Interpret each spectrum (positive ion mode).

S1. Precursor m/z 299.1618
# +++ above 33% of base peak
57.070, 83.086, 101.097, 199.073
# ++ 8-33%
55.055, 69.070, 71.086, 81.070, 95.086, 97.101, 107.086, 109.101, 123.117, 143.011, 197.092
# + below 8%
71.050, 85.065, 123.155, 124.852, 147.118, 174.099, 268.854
Level 3: C12H27O6P | [M+H]+ | Bis(2-butoxyethyl) hydrogen phosphate or isomer | CCCCOCCOP(=O)(O)OCCOCCCC. Retention 10.7 min.
Peak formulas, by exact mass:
  55.055 = C4H7+
  57.070 = C4H9+
  83.086 = C6H11+
  101.097 = C6H13O+ (loss of C6H15O5P)
  143.011 = C2H8O5P+ (loss of C10H20O)
  199.073 = C6H16O5P+ (loss of C6H12O)

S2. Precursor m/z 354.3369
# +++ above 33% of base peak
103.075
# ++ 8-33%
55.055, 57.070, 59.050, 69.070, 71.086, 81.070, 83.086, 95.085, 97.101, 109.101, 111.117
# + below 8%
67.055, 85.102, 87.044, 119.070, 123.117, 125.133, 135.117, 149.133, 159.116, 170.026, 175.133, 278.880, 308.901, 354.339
The ion is C22H44NO2+. Estimated probability 0.99. Retention 10.7 min.
Peak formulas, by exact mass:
  55.055 = C4H7+
  57.070 = C4H9+
  59.050 = C3H7O+
  67.055 = C5H7+
  69.070 = C5H9+
  71.086 = C5H11+
  81.070 = C6H9+
  83.086 = C6H11+
  85.102 = C6H13+
  87.044 = C4H7O2+
  95.085 = C7H11+
  97.101 = C7H13+
  103.075 = C5H11O2+
  109.101 = C8H13+
  111.117 = C8H15+
  123.117 = C9H15+
  354.339 = precursor

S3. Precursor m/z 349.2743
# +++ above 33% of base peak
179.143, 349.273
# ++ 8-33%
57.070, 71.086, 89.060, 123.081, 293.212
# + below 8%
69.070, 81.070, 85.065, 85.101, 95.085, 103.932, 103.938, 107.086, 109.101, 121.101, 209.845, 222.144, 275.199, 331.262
The ion is C22H37O3+. Estimated probability 0.99. Retention 10.7 min.
Peak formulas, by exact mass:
  57.070 = C4H9+
  69.070 = C5H9+
  71.086 = C5H11+
  81.070 = C6H9+
  85.065 = C5H9O+
  85.101 = C6H13+
  95.085 = C7H11+
  107.086 = C8H11+
  109.101 = C8H13+
  121.101 = C9H13+
  123.081 = C8H11O+
  179.143 = C12H19O+ (loss of C10H18O2)
  293.212 = C18H29O3+ (loss of C4H8)
  331.262 = C22H35O2+ (loss of H2O)
  349.273 = precursor

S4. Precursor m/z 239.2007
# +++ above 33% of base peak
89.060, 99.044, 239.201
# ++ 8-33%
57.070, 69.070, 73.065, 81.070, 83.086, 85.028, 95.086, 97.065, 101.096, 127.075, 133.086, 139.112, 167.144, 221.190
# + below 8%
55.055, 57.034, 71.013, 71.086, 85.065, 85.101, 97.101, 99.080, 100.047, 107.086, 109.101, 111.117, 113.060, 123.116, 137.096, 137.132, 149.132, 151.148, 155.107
The ion is C15H27O2+. Estimated probability 1.00. Retention 10.7 min.
Peak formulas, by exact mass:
  55.055 = C4H7+ (loss of C11H20O2)
  57.070 = C4H9+ (loss of C11H18O2)
  69.070 = C5H9+ (loss of C10H18O2)
  71.086 = C5H11+ (loss of C10H16O2)
  73.065 = C4H9O+ (loss of C11H18O)
  81.070 = C6H9+ (loss of C9H18O2)
  83.086 = C6H11+ (loss of C9H16O2)
  85.028 = C4H5O2+ (loss of C11H22)
  85.101 = C6H13+ (loss of C9H14O2)
  95.086 = C7H11+ (loss of C8H16O2)
  97.065 = C6H9O+ (loss of C9H18O)
  97.101 = C7H13+ (loss of C8H14O2)
  99.044 = C5H7O2+ (loss of C10H20)
  101.096 = C6H13O+ (loss of C9H14O)
  107.086 = C8H11+ (loss of C7H16O2)
  109.101 = C8H13+ (loss of C7H14O2)
  123.116 = C9H15+ (loss of C6H12O2)
  127.075 = C7H11O2+ (loss of C8H16)
  139.112 = C9H15O+ (loss of C6H12O)
  155.107 = C9H15O2+ (loss of C6H12)
  167.144 = C11H19O+ (loss of C4H8O)
  221.190 = C15H25O+ (loss of H2O)
  239.201 = precursor

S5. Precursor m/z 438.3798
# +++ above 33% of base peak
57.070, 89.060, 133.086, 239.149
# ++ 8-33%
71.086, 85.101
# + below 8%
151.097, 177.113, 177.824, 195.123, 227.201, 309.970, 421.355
C23H52NO6+; most likely C23H48O6 as [M+NH4]+. No structure assigned. Likely class: Organooxygen compounds. Estimated probability 0.91. Retention 10.8 min.
Candidates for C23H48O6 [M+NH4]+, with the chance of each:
  2-[2-[2-[2-(2-tridecoxyethoxy)ethoxy]ethoxy]ethoxy]ethanol, CCCCCCCCCCCCCOCCOCCOCCOCCOCCO: 30%
  CCCCCCCCCCCC(C)OCCOCCOCCOCCOCCO (in silico): 7%
  not listed: 63%
Peak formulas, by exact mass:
  57.070 = C4H9+
  71.086 = C5H11+
  85.101 = C6H13+
  151.097 = C6H15O4+
  195.123 = C8H19O5+
  227.201 = C14H27O2+
  239.149 = C10H23O6+ (loss of C13H29N)

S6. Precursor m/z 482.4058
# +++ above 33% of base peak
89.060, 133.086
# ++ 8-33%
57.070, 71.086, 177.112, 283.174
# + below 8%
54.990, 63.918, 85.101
C25H56NO7+; most likely C25H52O7 as [M+NH4]+. No structure assigned. Likely class: Organooxygen compounds. Estimated probability 0.91. Retention 10.8 min.
Candidates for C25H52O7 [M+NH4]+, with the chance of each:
  CCCCCCCCCCCCCOCCOCCOCCOCCOCCOCCO: 28%
  CCCCCCCCCCCC(C)OCCOCCOCCOCCOCCOCCO (in silico): 6%
  not listed: 66%
Peak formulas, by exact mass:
  57.070 = C4H9+
  71.086 = C5H11+
  85.101 = C6H13+
  283.174 = C12H27O7+ (loss of C13H29N)

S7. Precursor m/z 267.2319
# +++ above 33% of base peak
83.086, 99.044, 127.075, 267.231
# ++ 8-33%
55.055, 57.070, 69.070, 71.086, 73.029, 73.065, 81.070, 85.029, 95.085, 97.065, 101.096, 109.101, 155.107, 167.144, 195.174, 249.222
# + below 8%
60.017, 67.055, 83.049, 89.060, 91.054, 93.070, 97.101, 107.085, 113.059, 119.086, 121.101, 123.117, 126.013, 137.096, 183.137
The ion is C17H31O2+. Estimated probability 0.99. Retention 10.8 min.
Peak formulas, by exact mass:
  55.055 = C4H7+
  57.070 = C4H9+
  67.055 = C5H7+
  69.070 = C5H9+ (loss of C12H22O2)
  71.086 = C5H11+ (loss of C12H20O2)
  73.029 = C3H5O2+ (loss of C14H26)
  73.065 = C4H9O+ (loss of C13H22O)
  81.070 = C6H9+ (loss of C11H22O2)
  83.049 = C5H7O+ (loss of C12H24O)
  83.086 = C6H11+ (loss of C11H20O2)
  85.029 = C4H5O2+ (loss of C13H26)
  91.054 = C7H7+ (loss of C10H24O2)
  93.070 = C7H9+ (loss of C10H22O2)
  95.085 = C7H11+ (loss of C10H20O2)
  97.065 = C6H9O+ (loss of C11H22O)
  97.101 = C7H13+ (loss of C10H18O2)
  99.044 = C5H7O2+ (loss of C12H24)
  101.096 = C6H13O+ (loss of C11H18O)
  107.085 = C8H11+ (loss of C9H20O2)
  109.101 = C8H13+ (loss of C9H18O2)
  113.059 = C6H9O2+ (loss of C11H22)
  119.086 = C9H11+ (loss of C8H20O2)
  121.101 = C9H13+ (loss of C8H18O2)
  123.117 = C9H15+ (loss of C8H16O2)
  127.075 = C7H11O2+ (loss of C10H20)
  137.096 = C9H13O+ (loss of C8H18O)
  155.107 = C9H15O2+ (loss of C8H16)
  167.144 = C11H19O+ (loss of C6H12O)
  183.137 = C11H19O2+ (loss of C6H12)
  195.174 = C13H23O+ (loss of C4H8O)
  249.222 = C17H29O+ (loss of H2O)
  267.231 = precursor

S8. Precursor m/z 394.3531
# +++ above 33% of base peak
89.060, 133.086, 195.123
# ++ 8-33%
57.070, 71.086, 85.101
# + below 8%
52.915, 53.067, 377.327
C21H48NO5+; most likely C21H44O5 as [M+NH4]+. No structure assigned. Likely class: Organooxygen compounds. Estimated probability 0.98. Retention 10.8 min.
Candidates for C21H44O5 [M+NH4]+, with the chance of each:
  2-[2-[2-(2-tridecoxyethoxy)ethoxy]ethoxy]ethanol, CCCCCCCCCCCCCOCCOCCOCCOCCO: 30%
  2-[2-[2-[2-(11-methyldodecoxy)ethoxy]ethoxy]ethoxy]ethanol, CC(C)CCCCCCCCCCOCCOCCOCCOCCO: 5%
  not listed: 65%
Peak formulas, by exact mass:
  57.070 = C4H9+
  71.086 = C5H11+
  85.101 = C6H13+
  195.123 = C8H19O5+ (loss of C13H29N)
  377.327 = C21H45O5+ (loss of NH3)

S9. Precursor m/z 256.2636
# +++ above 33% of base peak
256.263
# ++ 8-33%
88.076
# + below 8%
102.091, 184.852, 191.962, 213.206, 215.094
C16H34NO+; most likely C16H33NO as [M+H]+. No structure assigned. Estimated probability 0.96. Retention 10.9 min.
Candidates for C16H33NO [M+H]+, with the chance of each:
  Palmitamide, CCCCCCCCCCCCCCCC(N)=O: 30%
  4-Dodecylmorpholine, CCCCCCCCCCCCN1CCOCC1: 7%
  not listed: 63%
Peak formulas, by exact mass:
  88.076 = C4H10NO+ (loss of C12H24)
  102.091 = C5H12NO+ (loss of C11H22)
  256.263 = precursor

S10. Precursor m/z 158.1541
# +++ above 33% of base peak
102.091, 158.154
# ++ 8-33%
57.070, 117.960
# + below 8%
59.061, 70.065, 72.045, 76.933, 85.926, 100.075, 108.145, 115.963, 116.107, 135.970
C9H20NO+; most likely C9H19NO as [M+H]+. No structure assigned. Estimated probability 0.95. Retention 10.9 min.
Peak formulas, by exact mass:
  57.070 = C4H9+ (loss of C5H11NO)
  102.091 = C5H12NO+ (loss of C4H8)
  158.154 = precursor

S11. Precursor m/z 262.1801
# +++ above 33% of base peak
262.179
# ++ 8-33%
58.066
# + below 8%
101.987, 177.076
The ion is C16H24NO2+. Estimated probability 0.95. Retention 11.5 min.
Candidates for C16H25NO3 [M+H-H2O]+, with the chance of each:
  Axomadol, COc1cccc(C2(O)CC(O)CCC2CN(C)C)c1: 30%
  not listed: 70%
Peak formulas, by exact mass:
  58.066 = C3H8N+
  262.179 = precursor

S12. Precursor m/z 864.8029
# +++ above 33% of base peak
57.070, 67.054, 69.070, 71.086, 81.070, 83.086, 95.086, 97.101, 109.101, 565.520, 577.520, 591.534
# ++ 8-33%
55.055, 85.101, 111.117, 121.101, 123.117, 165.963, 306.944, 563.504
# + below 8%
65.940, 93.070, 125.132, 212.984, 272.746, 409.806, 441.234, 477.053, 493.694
[M+NH4]+ of TG 51:1, C54H102O6 (rule-based lipid annotation). Retention 12.3 min.
Peak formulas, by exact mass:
  55.055 = C4H7+
  57.070 = C4H9+
  67.054 = C5H7+
  69.070 = C5H9+
  71.086 = C5H11+
  81.070 = C6H9+
  83.086 = C6H11+
  85.101 = C6H13+
  93.070 = C7H9+
  95.086 = C7H11+
  97.101 = C7H13+
  109.101 = C8H13+
  111.117 = C8H15+
  121.101 = C9H13+
  123.117 = C9H15+
  125.132 = C9H17+
  563.504 = C36H67O4+
  565.520 = C36H69O4+
  577.520 = C37H69O4+
  591.534 = C38H71O4+

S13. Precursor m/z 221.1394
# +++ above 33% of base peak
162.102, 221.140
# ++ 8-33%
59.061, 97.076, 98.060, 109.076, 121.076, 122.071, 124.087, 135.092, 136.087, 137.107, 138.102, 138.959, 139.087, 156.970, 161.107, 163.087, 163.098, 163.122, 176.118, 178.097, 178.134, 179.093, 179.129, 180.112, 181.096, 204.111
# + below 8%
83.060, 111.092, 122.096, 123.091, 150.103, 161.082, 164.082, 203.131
Tentative composition C11H17N4O+. Estimated probability 0.59. Retention 13.8 min.
Peak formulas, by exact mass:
  59.061 = C2H7N2+ (loss of C9H10N2O)
  83.060 = C4H7N2+ (loss of C7H10N2O)
  97.076 = C5H9N2+ (loss of C6H8N2O)
  98.060 = C5H8NO+ (loss of C6H9N3)
  109.076 = C6H9N2+ (loss of C5H8N2O)
  111.092 = C6H11N2+ (loss of C5H6N2O)
  121.076 = C7H9N2+ (loss of C4H8N2O)
  122.071 = C6H8N3+ (loss of C5H9NO)
  122.096 = C8H12N+ (loss of C3H5N3O)
  123.091 = C7H11N2+ (loss of C4H6N2O)
  124.087 = C6H10N3+ (loss of C5H7NO)
  135.092 = C8H11N2+ (loss of C3H6N2O)
  136.087 = C7H10N3+ (loss of C4H7NO)
  137.107 = C8H13N2+ (loss of C3H4N2O)
  138.102 = C7H12N3+ (loss of C4H5NO)
  139.087 = C7H11N2O+ (loss of C4H6N2)
  150.103 = C8H12N3+ (loss of C3H5NO)
  161.082 = C8H9N4+ (loss of C3H8O)
  161.107 = C10H13N2+ (loss of CH4N2O)
  162.102 = C9H12N3+ (loss of C2H5NO)
  163.087 = C9H11N2O+ (loss of C2H6N2)
  163.098 = C8H11N4+ (loss of C3H6O)
  163.122 = C10H15N2+ (loss of CH2N2O)
  164.082 = C8H10N3O+ (loss of C3H7N)
  176.118 = C10H14N3+ (loss of CH3NO)
  178.097 = C9H12N3O+ (loss of C2H5N)
  178.134 = C10H16N3+ (loss of HNCO)
  179.093 = C8H11N4O+ (loss of C3H6)
  179.129 = C9H15N4+ (loss of C2H2O)
  180.112 = C9H14N3O+ (loss of C2H3N)
  221.140 = precursor

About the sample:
Acquired on: Q Exactive
Sample metadata: run type: blank; method: C18 RP-UHPLC positive, Q Exactive
Project: cheese cultures - Jan 2018
Tags: cheese, bacteria, fungi, untargeted
MassIVE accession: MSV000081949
